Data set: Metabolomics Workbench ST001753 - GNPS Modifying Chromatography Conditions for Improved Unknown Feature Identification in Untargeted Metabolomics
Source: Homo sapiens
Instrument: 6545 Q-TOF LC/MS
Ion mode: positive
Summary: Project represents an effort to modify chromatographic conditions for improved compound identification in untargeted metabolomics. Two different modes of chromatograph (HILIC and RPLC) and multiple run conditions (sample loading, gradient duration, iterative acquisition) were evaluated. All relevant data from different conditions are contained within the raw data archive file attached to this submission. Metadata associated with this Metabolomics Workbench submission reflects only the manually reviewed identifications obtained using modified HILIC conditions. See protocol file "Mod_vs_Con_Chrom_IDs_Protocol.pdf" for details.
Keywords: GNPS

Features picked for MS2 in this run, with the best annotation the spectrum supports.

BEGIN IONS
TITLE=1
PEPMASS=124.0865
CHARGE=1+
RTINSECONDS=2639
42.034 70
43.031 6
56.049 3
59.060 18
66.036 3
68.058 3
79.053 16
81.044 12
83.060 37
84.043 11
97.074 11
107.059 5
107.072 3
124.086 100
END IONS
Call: Ion formula C6H10N3+; adduct and structure open. Estimated probability 0.98.
Peak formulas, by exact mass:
- 124.086 precursor
- 107.059 C6H7N2+ (NH3 lost)
- 83.060 C4H7N2+ (C2H3N lost)
- 81.044 C4H5N2+ (C2H5N lost)
- 59.060 C2H7N2+ (C4H3N lost)
- 56.049 C3H6N+ (C3H4N2 lost)
- 42.034 C2H4N+ (C4H6N2 lost)

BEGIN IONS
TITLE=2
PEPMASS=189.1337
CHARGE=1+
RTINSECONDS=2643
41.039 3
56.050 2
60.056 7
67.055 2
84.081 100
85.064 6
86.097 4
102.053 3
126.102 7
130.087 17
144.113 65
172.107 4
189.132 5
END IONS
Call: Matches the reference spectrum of Homoarginine. Formula C7H16N4O2, ion [M+H]+, structure N=C(N)NCCCCC(N)C(=O)O. Belongs to Organic acids and derivatives > Carboxylic acids and derivatives.
Peak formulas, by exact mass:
- 189.132 precursor
- 172.107 C7H14N3O2+ (NH3 lost)
- 144.113 C6H14N3O+ (CH3NO lost)
- 130.087 C6H12NO2+ (CH5N3 lost)
- 126.102 C6H12N3+ (CH5NO2 lost)
- 86.097 C5H12N+
- 85.064 C5H9O+
- 84.081 C5H10N+
- 67.055 C5H7+
- 56.050 C3H6N+

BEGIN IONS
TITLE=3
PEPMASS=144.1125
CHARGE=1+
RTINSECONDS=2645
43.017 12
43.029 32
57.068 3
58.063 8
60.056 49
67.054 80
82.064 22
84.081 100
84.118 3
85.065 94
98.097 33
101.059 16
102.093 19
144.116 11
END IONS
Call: Ion formula C6H14N3O+; adduct and structure open. Possibly formed in the source. Estimated probability 1.00.
Peak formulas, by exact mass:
- 85.065 C5H9O+ (CH5N3 lost)
- 84.081 C5H10N+ (CH4N2O lost)
- 82.064 C5H8N+ (CH6N2O lost)
- 67.054 C5H7+ (CH7N3O lost)
- 43.017 C2H3O+

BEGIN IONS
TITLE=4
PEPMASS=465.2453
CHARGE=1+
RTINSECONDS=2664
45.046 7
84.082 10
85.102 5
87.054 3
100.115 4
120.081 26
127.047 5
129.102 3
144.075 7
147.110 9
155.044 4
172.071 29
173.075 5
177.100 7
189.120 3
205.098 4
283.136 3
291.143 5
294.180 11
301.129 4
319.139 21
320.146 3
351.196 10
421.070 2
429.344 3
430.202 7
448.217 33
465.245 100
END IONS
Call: C21H33N6O6+; most likely C21H32N6O6 as [M+H]+. No structure assigned. Class: Polypeptides. Estimated probability 0.95.
Peak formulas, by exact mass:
- 465.245 precursor
- 448.217 C21H30N5O6+ (NH3 lost)
- 351.196 C12H27N6O6+
- 319.139 C15H19N4O4+
- 301.129 C15H17N4O3+
- 294.180 C15H24N3O3+
- 283.136 C7H19N6O6+
- 205.098 C11H13N2O2+
- 172.071 C6H10N3O3+
- 129.102 C6H13N2O+
- 120.081 C8H10N+
- 87.054 C3H7N2O+
- 85.102 C6H13+
- 84.082 C5H10N+
Candidates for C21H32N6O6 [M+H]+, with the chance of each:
- NCCCCC(NC(=O)C(Cc1ccccc1)NC(=O)CNC(=O)C(N)CC(N)=O)C(=O)O (in silico), p=0.21
- something else, p=0.79

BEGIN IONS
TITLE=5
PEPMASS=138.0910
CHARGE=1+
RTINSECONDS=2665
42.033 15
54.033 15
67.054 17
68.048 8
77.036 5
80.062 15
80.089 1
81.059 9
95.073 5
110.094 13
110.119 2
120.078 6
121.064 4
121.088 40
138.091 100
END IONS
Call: Ion formula C8H12NO+; adduct and structure open. Estimated probability 0.97.
Peak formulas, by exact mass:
- 138.091 precursor
- 121.064 C8H9O+ (NH3 lost)
- 67.054 C5H7+ (C3H5NO lost)
- 54.033 C3H4N+ (C5H8O lost)
- 42.033 C2H4N+ (C6H8O lost)
Candidates, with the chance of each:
- 1-hydroxy-2,4,6-trimethylpyridin-1-ium, Cc1cc(C)[n+](O)c(C)c1 as [M]+, p=0.12
- 1-hydroxy-2,3,6-trimethylpyridin-1-ium, Cc1ccc(C)[n+](O)c1C as [M]+, p=0.10
- 2,4,5-trimethyl-1-oxidopyridin-1-ium, Cc1cc(C)[n+]([O-])cc1C as [M+H]+, p=0.03
- something else, p=0.75

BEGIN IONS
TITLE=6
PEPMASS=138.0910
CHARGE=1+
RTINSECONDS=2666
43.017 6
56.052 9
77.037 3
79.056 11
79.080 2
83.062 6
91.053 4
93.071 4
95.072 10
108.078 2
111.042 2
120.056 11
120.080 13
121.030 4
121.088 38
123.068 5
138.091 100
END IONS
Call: C8H12NO+; most likely C8H11NO as [M+H]+. No structure assigned. Estimated probability 0.97.
Peak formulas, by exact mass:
- 138.091 precursor
- 120.080 C8H10N+ (H2O lost)
- 93.071 C7H9+ (CH3NO lost)
- 91.053 C7H7+ (CH5NO lost)
- 43.017 C2H3O+ (C6H9N lost)

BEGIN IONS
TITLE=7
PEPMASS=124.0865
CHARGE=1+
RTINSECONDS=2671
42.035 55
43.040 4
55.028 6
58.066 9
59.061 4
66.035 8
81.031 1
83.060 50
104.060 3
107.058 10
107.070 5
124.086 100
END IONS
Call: Ion formula C6H10N3+; adduct and structure open. Estimated probability 1.00.
Peak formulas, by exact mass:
- 124.086 precursor
- 83.060 C4H7N2+ (C2H3N lost)
- 66.035 C4H4N+ (C2H6N2 lost)
- 59.061 C2H7N2+ (C4H3N lost)
- 58.066 C3H8N+ (C3H2N2 lost)
- 42.035 C2H4N+ (C4H6N2 lost)

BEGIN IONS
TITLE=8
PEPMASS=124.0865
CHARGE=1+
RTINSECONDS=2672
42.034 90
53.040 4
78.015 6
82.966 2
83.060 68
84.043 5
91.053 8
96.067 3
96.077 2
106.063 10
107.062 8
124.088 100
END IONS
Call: Ion formula C6H10N3+; adduct and structure open. Estimated probability 1.00.
Peak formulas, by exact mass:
- 124.088 precursor
- 107.062 C6H7N2+ (NH3 lost)
- 83.060 C4H7N2+ (C2H3N lost)
- 53.040 C4H5+ (C2H5N3 lost)
- 42.034 C2H4N+ (C4H6N2 lost)

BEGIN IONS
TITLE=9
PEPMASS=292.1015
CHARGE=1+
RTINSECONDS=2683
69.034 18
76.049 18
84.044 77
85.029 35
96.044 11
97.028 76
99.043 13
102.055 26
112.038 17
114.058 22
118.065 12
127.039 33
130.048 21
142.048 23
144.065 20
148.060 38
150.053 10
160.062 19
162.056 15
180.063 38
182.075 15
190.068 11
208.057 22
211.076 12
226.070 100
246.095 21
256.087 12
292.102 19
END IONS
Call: Ion formula C11H18NO8+; adduct and structure open. Class: Carboxylic acids and derivatives. Estimated probability 1.00.
Peak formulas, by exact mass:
- 292.102 precursor
- 226.070 C10H12NO5+ (CH6O3 lost)
- 148.060 C5H10NO4+
- 144.065 C6H10NO3+
- 127.039 C6H7O3+
- 118.065 C8H8N+
- 112.038 C5H6NO2+
- 102.055 C4H8NO2+
- 99.043 C5H7O2+
- 97.028 C5H5O2+
- 96.044 C5H6NO+
- 85.029 C4H5O2+
- 84.044 C4H6NO+
- 69.034 C4H5O+

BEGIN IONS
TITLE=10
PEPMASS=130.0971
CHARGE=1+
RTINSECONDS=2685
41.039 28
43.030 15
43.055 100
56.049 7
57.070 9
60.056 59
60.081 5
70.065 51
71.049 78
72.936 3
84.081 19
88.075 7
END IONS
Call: C5H12N3O+; most likely C5H11N3O as [M+H]+. No structure assigned. Estimated probability 0.94.
Peak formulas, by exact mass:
- 88.075 C4H10NO+ (CH2N2 lost)
- 71.049 C4H7O+ (CH5N3 lost)
- 70.065 C4H8N+ (CH4N2O lost)
- 60.081 C3H10N+ (C2H2N2O lost)
- 57.070 C4H9+ (CH3N3O lost)
- 56.049 C3H6N+ (C2H6N2O lost)
- 43.055 C3H7+ (C2H5N3O lost)
- 41.039 C3H5+ (C2H7N3O lost)
Candidates, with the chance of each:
- 4-guanidinobutanal, N=C(N)NCCCC=O as [M+H]+, p=0.34
- 1-(diaminomethylidene)pyrrolidin-1-ium-2-ol, NC(N)=[N+]1CCCC1O as [M+H]+, p=0.11
- something else, p=0.55

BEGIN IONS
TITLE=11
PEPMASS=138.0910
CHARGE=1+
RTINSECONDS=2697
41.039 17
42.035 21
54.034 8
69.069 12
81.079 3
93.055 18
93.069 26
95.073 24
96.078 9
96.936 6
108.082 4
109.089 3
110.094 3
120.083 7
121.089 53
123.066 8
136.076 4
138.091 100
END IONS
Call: C8H12NO+; most likely C8H11NO as [M+H]+. No structure assigned. Estimated probability 0.97.
Peak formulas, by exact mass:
- 138.091 precursor
- 93.069 C7H9+ (CH3NO lost)
- 69.069 C5H9+ (C3H3NO lost)
- 54.034 C3H4N+ (C5H8O lost)
- 42.035 C2H4N+ (C6H8O lost)
- 41.039 C3H5+ (C5H7NO lost)
Candidates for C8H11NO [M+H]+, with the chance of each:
- 5-oxa-1-azatricyclo[5.2.1.04,10]dec-7-ene, C1=C2COC3CCN(C1)C23, p=0.10
- 2,6-dimethyl-3-methylidene-1,2-dihydropyridin-4-one, C=C1C(=O)C=C(C)NC1C, p=0.05
- N,N-Dimethylaniline N-oxide, C[N+](C)([O-])c1ccccc1, p=0.04
- something else, p=0.81

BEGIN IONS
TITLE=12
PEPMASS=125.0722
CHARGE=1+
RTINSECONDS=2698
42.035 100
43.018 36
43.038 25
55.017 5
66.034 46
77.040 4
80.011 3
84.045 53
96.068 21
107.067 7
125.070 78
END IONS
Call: Ion formula C6H9N2O+; adduct and structure open. Estimated probability 0.92.
Peak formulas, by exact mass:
- 125.070 precursor
- 84.045 C4H6NO+ (C2H3N lost)
- 66.034 C4H4N+ (C2H5NO lost)
- 55.017 C3H3O+ (C3H6N2 lost)
- 43.018 C2H3O+ (C4H6N2 lost)
- 42.035 C2H4N+ (C4H5NO lost)
